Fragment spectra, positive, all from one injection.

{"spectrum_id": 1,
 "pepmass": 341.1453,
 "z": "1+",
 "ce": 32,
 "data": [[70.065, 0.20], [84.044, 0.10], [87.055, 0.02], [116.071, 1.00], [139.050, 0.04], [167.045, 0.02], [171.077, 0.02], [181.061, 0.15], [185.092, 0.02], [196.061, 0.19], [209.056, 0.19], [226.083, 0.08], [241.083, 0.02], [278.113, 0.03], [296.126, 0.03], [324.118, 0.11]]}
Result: Ion formula C14H21N4O6+; adduct and structure open. (p = 1.00). RT = 220 s.
Annotated peaks: 70.065 C4H8N+; 84.044 C4H6NO+; 116.071 C5H10NO2+; 139.050 C6H7N2O2+; 181.061 C8H9N2O3+ loss of C6H12N2O3; 196.061 C9H10NO4+ loss of C5H11N3O2; 209.056 C9H9N2O4+ loss of C5H12N2O2; 226.083 C9H12N3O4+ loss of C5H9NO2; 324.118 C14H18N3O6+ loss of NH3

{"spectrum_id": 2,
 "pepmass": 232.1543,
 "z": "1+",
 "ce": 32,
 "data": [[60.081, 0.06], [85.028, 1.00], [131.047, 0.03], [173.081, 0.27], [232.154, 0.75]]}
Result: Ion formula C11H22NO4+; adduct and structure open. Class: Fatty Acyls. (p = 1.00). RT = 221 s.
Annotated peaks: 60.081 C3H10N+ loss of C8H12O4; 85.028 C4H5O2+ loss of C7H17NO2; 173.081 C8H13O4+ loss of C3H9N; 232.154 precursor

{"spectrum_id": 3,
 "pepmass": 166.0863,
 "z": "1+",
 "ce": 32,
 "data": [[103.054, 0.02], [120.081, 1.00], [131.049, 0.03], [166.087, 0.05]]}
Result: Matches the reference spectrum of Phenylalanine. Formula C9H11NO2, ion [M+H]+, structure NC(Cc1ccccc1)C(=O)O. (Organic acids and derivatives / Carboxylic acids and derivatives). RT = 221 s.
Annotated peaks: 103.054 C8H7+ loss of CH5NO2; 120.081 C8H10N+ loss of CH2O2; 131.049 C9H7O+ loss of H2O + NH3; 166.087 precursor

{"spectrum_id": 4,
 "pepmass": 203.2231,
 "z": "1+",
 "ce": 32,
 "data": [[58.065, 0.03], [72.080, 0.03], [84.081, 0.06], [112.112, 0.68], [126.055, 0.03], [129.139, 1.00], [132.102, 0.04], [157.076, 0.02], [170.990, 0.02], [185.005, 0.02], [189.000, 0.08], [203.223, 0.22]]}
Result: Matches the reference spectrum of Spermine. Formula C10H26N4, ion [M+H]+, structure NCCCNCCCCNCCCN. Belongs to Organonitrogen compounds. RT = 222 s.
Annotated peaks: 58.065 C3H8N+ loss of C7H19N3; 72.080 C4H10N+ loss of C6H17N3; 84.081 C5H10N+ loss of C5H17N3; 129.139 C7H17N2+ (piece *CCCCNCCCN); 203.223 precursor

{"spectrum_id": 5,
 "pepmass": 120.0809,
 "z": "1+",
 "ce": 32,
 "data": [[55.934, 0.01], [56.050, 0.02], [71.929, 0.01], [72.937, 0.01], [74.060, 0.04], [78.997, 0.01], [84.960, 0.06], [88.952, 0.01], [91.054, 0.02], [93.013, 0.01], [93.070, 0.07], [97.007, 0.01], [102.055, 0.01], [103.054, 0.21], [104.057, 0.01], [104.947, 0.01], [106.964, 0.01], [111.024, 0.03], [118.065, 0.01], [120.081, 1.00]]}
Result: Ion formula C8H10N+; adduct and structure open. Class: Organonitrogen compounds. May be an in-source fragment. (p = 1.00). RT = 223 s.
Annotated peaks: 56.050 C3H6N+ loss of C5H4; 91.054 C7H7+ loss of CH3N; 93.070 C7H9+ loss of HCN; 103.054 C8H7+ loss of NH3; 120.081 precursor

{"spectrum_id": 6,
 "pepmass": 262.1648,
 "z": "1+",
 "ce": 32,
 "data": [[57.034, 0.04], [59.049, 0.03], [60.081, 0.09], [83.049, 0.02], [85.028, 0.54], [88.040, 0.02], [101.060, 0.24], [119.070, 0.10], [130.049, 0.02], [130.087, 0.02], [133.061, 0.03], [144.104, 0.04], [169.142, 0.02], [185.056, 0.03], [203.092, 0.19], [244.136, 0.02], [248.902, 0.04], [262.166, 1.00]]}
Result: CAR 5:0;O, C12H23NO5, [M+H]+; acylcarnitine by its class-specific fragments. The places of the oxygens and of any double bond are not determined. RT = 223 s.
Annotated peaks: 57.034 C3H5O+; 59.049 C3H7O+; 60.081 C3H10N+; 83.049 C5H7O+ loss of C7H17NO4; 85.028 C4H5O2+ loss of C8H19NO3; 101.060 C5H9O2+ loss of C7H15NO3; 119.070 C5H11O3+ loss of C7H13NO2; 203.092 C9H15O5+ loss of C3H9N; 262.166 precursor

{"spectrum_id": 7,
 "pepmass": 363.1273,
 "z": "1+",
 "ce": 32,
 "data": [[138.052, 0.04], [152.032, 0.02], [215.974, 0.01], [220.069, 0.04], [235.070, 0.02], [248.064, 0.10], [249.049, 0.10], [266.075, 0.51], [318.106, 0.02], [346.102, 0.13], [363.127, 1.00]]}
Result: C14H20N4NaO6+; most likely C14H20N4O6 as [M+Na]+. No structure assigned. Class: Polypeptides. (p = 0.98). RT = 224 s.
Possible structures for C14H20N4O6 [M+Na]+ (probability): NC(=O)CC(NC(=O)C1CCC(=O)N1)C(=O)N1CCCC1C(=O)O (in silico) 0.13; something else 0.87
Annotated peaks: 138.052 C5H9NNaO2+; 220.069 C8H11N3NaO3+ loss of C6H9NO3; 248.064 C9H11N3NaO4+ loss of C5H9NO2; 249.049 C9H10N2NaO5+ loss of C5H10N2O; 266.075 C9H13N3NaO5+ loss of C5H7NO; 318.106 C13H17N3NaO5+ loss of CH3NO; 346.102 C14H17N3NaO6+ loss of NH3; 363.127 precursor

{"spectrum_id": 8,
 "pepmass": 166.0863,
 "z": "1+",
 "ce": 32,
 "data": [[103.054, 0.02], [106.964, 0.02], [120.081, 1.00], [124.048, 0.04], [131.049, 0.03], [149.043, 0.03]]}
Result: [M+H]+ of C9H11NO2: Phenylalanine, NC(Cc1ccccc1)C(=O)O. Class: Carboxylic acids and derivatives. (p = 0.92). RT = 226 s.
Possible structures for C9H11NO2 [M+H]+ (probability): Phenylalanine, NC(Cc1ccccc1)C(=O)O 0.92; something else 0.08
Annotated peaks: 120.081 C8H10N+ phenylalanine immonium

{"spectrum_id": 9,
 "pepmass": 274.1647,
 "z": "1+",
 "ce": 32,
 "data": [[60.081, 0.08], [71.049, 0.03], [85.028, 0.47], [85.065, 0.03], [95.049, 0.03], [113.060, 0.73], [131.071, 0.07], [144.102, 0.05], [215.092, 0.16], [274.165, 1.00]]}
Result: acylcarnitine; CAR 6:1;O; C13H23NO5; [M+H]+. RT = 227 s.
Annotated peaks: 60.081 C3H10N+; 85.028 C4H5O2+ loss of C9H19NO3; 95.049 C6H7O+ loss of C7H17NO4; 113.060 C6H9O2+ loss of C7H15NO3; 131.071 C6H11O3+ loss of C7H13NO2; 144.102 C7H14NO2+ loss of C6H10O3; 215.092 C10H15O5+ loss of C3H9N; 274.165 precursor

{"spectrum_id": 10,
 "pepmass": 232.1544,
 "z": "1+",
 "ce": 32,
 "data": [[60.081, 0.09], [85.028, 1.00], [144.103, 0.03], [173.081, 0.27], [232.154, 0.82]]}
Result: C11H22NO4, seen as [M]+: CAR 4:0. Branching and the place of the chain on the backbone are not determined. (acylcarnitine). RT = 230 s.
Annotated peaks: 60.081 C3H10N+ loss of C8H12O4; 85.028 C4H5O2+ loss of C7H17NO2; 144.103 C7H14NO2+ loss of C4H8O2; 173.081 C8H13O4+ loss of C3H9N; 232.154 precursor

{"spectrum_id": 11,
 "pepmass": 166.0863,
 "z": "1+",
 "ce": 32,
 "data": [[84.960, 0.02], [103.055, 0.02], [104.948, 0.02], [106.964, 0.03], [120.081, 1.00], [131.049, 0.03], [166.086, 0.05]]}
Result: [M+H]+, C9H11NO2, NC(Cc1ccccc1)C(=O)O, Phenylalanine [level 2]. Class: Organic acids and derivatives > Carboxylic acids and derivatives. RT = 230 s.
Annotated peaks: 103.055 C8H7+ loss of CH5NO2; 120.081 C8H10N+ loss of CH2O2; 131.049 C9H7O+ loss of H2O + NH3; 166.086 precursor

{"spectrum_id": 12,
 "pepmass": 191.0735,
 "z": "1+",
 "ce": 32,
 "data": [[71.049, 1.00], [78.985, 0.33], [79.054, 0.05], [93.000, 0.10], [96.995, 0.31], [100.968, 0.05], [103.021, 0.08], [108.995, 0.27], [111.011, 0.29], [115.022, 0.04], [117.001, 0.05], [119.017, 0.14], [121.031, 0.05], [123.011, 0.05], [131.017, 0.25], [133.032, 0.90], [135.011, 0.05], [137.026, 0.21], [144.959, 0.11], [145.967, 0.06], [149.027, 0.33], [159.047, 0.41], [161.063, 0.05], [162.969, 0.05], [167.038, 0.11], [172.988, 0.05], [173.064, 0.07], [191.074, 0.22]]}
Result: Level 4: C8H15O3S+. RT = 232 s.
Annotated peaks: 71.049 C4H7O+ loss of C4H8O2S; 78.985 CH3O2S+ loss of C7H12O; 79.054 C6H7+ loss of C2H8O3S; 93.000 C2H5O2S+ loss of C6H10O; 96.995 CH5O3S+ loss of C7H10; 103.021 C4H7OS+ loss of C4H8O2; 108.995 C2H5O3S+ loss of C6H10; 111.011 C2H7O3S+ loss of C6H8; 115.022 C5H7OS+ loss of C3H8O2; 117.001 C4H5O2S+ loss of C4H10O; 119.017 C4H7O2S+ loss of C4H8O; 121.031 C4H9O2S+ loss of C4H6O; 123.011 C3H7O3S+ loss of C5H8; 131.017 C5H7O2S+ loss of C3H8O; 133.032 C5H9O2S+ loss of C3H6O; 135.011 C4H7O3S+ loss of C4H8; 137.026 C4H9O3S+ loss of C4H6; 149.027 C5H9O3S+ loss of C3H6; 159.047 C7H11O2S+ loss of CH4O; 161.063 C7H13O2S+ loss of CH2O; 173.064 C8H13O2S+ loss of H2O; 191.074 precursor

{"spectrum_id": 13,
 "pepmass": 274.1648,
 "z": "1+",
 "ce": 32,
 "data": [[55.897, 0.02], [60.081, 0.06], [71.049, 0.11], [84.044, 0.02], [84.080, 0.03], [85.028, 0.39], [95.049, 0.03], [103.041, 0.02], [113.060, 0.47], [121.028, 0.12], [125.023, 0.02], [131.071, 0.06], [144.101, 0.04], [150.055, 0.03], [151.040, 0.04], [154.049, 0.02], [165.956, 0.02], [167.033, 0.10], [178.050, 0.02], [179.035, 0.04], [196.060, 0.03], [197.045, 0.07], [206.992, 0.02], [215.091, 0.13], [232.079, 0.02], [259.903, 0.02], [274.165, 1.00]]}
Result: Fragments are those of a acylcarnitine. Mass fits CAR 6:1;O, C13H23NO5, as [M+H]+. RT = 232 s.
Annotated peaks: 60.081 C3H10N+; 71.049 C4H7O+; 84.044 C4H6NO+ loss of C9H18O4; 84.080 C5H10N+ loss of C8H14O5; 85.028 C4H5O2+ loss of C9H19NO3; 95.049 C6H7O+ loss of C7H17NO4; 113.060 C6H9O2+ loss of C7H15NO3; 121.028 C7H5O2+ loss of C6H19NO3; 125.023 C6H5O3+ loss of C7H19NO2; 131.071 C6H11O3+ loss of C7H13NO2; 150.055 C8H8NO2+ loss of C5H16O3; 215.091 C10H15O5+ loss of C3H9N; 274.165 precursor

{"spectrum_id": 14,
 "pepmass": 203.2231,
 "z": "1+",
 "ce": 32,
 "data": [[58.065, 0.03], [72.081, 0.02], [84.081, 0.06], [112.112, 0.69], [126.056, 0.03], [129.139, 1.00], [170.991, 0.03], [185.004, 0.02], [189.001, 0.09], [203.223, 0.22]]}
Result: Putatively Spermine (C10H26N4, [M+H]+): NCCCNCCCCNCCCN. (Organic nitrogen compounds / Organonitrogen compounds). RT = 232 s.
Annotated peaks: 58.065 C3H8N+ loss of C7H19N3; 72.081 C4H10N+ loss of C6H17N3; 84.081 C5H10N+ loss of C5H17N3; 129.139 C7H17N2+ (piece *CCCCNCCCN); 203.223 precursor

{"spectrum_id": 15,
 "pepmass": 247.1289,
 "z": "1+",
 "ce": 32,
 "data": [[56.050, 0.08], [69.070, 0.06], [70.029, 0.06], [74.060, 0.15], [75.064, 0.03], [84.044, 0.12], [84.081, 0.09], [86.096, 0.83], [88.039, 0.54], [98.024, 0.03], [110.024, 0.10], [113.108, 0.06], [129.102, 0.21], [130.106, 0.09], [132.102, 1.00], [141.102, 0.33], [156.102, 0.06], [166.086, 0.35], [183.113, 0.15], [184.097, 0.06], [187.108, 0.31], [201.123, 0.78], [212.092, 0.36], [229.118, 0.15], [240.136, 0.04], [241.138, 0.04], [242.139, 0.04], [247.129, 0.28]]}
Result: Level 2: aspartylleucine | C10H18N2O5 | [M+H]+ | CC(C)CC(NC(=O)C(N)CC(=O)O)C(=O)O No standard was run, so an isomer is possible. (Organic acids and derivatives / Carboxylic acids and derivatives). RT = 234 s.
Annotated peaks: 56.050 C3H6N+ loss of C7H13NO5; 69.070 C5H9+ loss of C5H10N2O5; 70.029 C3H4NO+ loss of C7H15NO4; 74.060 C3H8NO+ loss of C7H11NO4; 84.044 C4H6NO+ loss of C6H13NO4; 84.081 C5H10N+ loss of C5H9NO5; 86.096 C5H12N+ loss of C5H7NO5; 88.039 C3H6NO2+ loss of C7H13NO3; 98.024 C4H4NO2+ loss of C6H15NO3; 110.024 C5H4NO2+ loss of C5H15NO3; 113.108 C6H13N2+ loss of C4H6O5; 129.102 C6H13N2O+ loss of C4H6O4; 132.102 C6H14NO2+ loss of C4H5NO3; 141.102 C7H13N2O+ loss of C3H6O4; 156.102 C8H14NO2+ loss of C2H5NO3; 166.086 C9H12NO2+ loss of CH7NO3; 183.113 C9H15N2O2+ loss of CH2O2 + H2O; 184.097 C9H14NO3+ loss of CH5NO2; 187.108 C8H15N2O3+ loss of C2H4O2; 201.123 C9H17N2O3+ loss of CH2O2; 212.092 C10H14NO4+ loss of H2O + NH3; 229.118 C10H17N2O4+ loss of H2O; 247.129 precursor

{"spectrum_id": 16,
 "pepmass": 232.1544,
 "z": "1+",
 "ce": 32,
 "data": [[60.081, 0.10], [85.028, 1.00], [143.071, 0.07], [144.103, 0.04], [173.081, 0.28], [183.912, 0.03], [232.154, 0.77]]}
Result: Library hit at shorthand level: CAR 4:0 | C11H22NO4 | [M]+. Class: acylcarnitine. RT = 235 s.
Annotated peaks: 60.081 C3H10N+ loss of C8H12O4; 85.028 C4H5O2+ loss of C7H17NO2; 144.103 C7H14NO2+ loss of C4H8O2; 173.081 C8H13O4+ loss of C3H9N; 232.154 precursor

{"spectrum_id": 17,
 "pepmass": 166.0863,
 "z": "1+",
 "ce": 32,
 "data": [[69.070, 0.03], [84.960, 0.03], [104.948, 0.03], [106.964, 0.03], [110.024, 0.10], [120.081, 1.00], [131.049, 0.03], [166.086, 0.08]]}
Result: Putatively Phenylalanine (C9H11NO2, [M+H]+): NC(Cc1ccccc1)C(=O)O. (Organic acids and derivatives > Carboxylic acids and derivatives) Possibly an in-source product of scan 15. RT = 235 s.
Annotated peaks: 120.081 C8H10N+ loss of CH2O2; 131.049 C9H7O+ loss of H2O + NH3; 166.086 precursor

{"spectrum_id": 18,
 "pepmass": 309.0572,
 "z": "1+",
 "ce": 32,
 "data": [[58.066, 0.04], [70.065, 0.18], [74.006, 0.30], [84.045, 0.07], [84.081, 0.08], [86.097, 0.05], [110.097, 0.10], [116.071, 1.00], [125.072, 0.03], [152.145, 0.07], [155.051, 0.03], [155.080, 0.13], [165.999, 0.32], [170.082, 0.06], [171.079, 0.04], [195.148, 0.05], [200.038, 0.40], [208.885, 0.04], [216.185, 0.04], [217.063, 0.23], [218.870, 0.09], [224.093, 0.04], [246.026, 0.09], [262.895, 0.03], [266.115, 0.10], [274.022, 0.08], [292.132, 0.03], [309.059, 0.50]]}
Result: C10H17N2O5S2+; most likely C10H16N2O5S2 as [M+H]+. No structure assigned. Class: Carboxylic acids and derivatives. (p = 0.96). RT = 235 s.
Possible structures for C10H16N2O5S2 [M+H]+ (probability): NC(CSSCC(=O)O)C(=O)N1CCCC1C(=O)O (in silico) 0.22; something else 0.78
Annotated peaks: 70.065 C4H8N+; 74.006 C2H4NS+; 84.045 C4H6NO+; 84.081 C5H10N+; 86.097 C5H12N+; 110.097 C7H12N+ loss of C3H5NO5S2; 116.071 C5H10NO2+ loss of C5H7NO3S2; 165.999 C4H8NO2S2+ loss of C6H9NO3; 170.082 C8H12NO3+ loss of C2H5NO2S2; 200.038 C8H10NO3S+ loss of C2H7NO2S; 246.026 C9H12NO3S2+ loss of CH5NO2; 309.059 precursor

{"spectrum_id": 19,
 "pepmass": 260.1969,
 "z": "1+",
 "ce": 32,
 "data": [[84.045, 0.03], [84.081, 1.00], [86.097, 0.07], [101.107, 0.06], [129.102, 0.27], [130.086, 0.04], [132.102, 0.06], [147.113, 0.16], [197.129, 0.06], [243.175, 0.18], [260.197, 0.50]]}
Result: Level 2: H-Lys-Leu-OH | C12H25N3O3 | [M+H]+ | CC(C)CC(NC(=O)C(N)CCCCN)C(=O)O The spectrum does not separate it from Lysyl-Isoleucine (CCC(C)C(NC(=O)C(N)CCCCN)C(=O)O). Compound class: Organic acids and derivatives > Carboxylic acids and derivatives. RT = 235 s.
Annotated peaks: 84.045 C4H6NO+ loss of C8H20N2O2; 84.081 C5H10N+ loss of C7H16N2O3; 86.097 C5H12N+ loss of C7H14N2O3; 101.107 C5H13N2+ loss of C7H13NO3; 129.102 C6H13N2O+ loss of C6H13NO2; 130.086 C6H12NO2+ loss of C6H14N2O; 132.102 C6H14NO2+ loss of C6H12N2O; 147.113 C6H15N2O2+ loss of C6H11NO; 260.197 precursor

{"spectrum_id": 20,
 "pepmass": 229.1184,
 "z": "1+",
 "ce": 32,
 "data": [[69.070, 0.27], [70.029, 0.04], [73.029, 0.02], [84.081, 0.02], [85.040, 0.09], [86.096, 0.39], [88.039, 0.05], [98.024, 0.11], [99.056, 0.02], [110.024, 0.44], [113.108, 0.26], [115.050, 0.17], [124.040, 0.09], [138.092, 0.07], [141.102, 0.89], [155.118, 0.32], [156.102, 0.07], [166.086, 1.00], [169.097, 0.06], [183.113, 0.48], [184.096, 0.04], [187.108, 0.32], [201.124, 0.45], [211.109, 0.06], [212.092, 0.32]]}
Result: Ion formula C10H17N2O4+; adduct and structure open. Class: Carboxylic acids and derivatives. (p = 1.00). RT = 236 s.
Annotated peaks: 69.070 C5H9+ loss of C5H8N2O4; 85.040 C3H5N2O+ loss of C7H12O3; 86.096 C5H12N+ loss of C5H5NO4; 88.039 C3H6NO2+ loss of C7H11NO2; 98.024 C4H4NO2+ loss of C6H13NO2; 110.024 C5H4NO2+ loss of C5H13NO2; 113.108 C6H13N2+ loss of C4H4O4; 115.050 C4H7N2O2+ loss of C6H10O2; 124.040 C6H6NO2+ loss of C4H11NO2; 138.092 C8H12NO+ loss of C2H5NO3; 141.102 C7H13N2O+ loss of C3H4O3; 155.118 C8H15N2O+ loss of C2H2O3; 156.102 C8H14NO2+ loss of C2H3NO2; 166.086 C9H12NO2+ loss of CH5NO2; 169.097 C8H13N2O2+ loss of C2H4O2; 183.113 C9H15N2O2+ loss of CH2O2; 187.108 C8H15N2O3+ loss of C2H2O; 201.124 C9H17N2O3+ loss of CO; 212.092 C10H14NO4+ loss of NH3

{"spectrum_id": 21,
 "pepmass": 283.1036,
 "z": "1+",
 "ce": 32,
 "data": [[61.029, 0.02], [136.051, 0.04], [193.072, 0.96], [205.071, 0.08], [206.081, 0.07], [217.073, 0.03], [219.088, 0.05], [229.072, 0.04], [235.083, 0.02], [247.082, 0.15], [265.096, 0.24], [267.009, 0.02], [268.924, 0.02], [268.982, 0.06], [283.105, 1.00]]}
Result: C11H15N4O5+; most likely C11H14N4O5 as [M+H]+. No structure assigned. (p = 0.92). RT = 238 s.
Annotated peaks: 193.072 C8H9N4O2+ loss of C3H6O3; 219.088 C10H11N4O2+ loss of CH2O2 + H2O; 229.072 C11H9N4O2+ loss of 3 H2O; 247.082 C11H11N4O3+ loss of 2 H2O; 283.105 precursor

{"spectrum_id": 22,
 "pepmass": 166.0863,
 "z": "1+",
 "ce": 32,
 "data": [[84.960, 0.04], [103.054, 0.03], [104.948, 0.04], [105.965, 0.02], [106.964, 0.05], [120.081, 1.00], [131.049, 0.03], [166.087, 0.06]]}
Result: [M+H]+, C9H11NO2, NC(Cc1ccccc1)C(=O)O, Phenylalanine [level 2]. (Carboxylic acids and derivatives) May be an in-source fragment of scan 20. RT = 239 s.
Annotated peaks: 103.054 C8H7+ loss of CH5NO2; 120.081 C8H10N+ loss of CH2O2; 131.049 C9H7O+ loss of H2O + NH3; 166.087 precursor

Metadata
Species: Homo sapiens
Instrument: Thermo Q Exactive HF-X Orbitrap
Birth outcome: Live birth
Material: seminal plasma
Clinical group: normal semen quality
This injection: seminal quality: NSQ; chromatography: Reversed phase; Acquity UPLC HSS T3 C18 (100 x 2.1mm, 1.8um)
Study: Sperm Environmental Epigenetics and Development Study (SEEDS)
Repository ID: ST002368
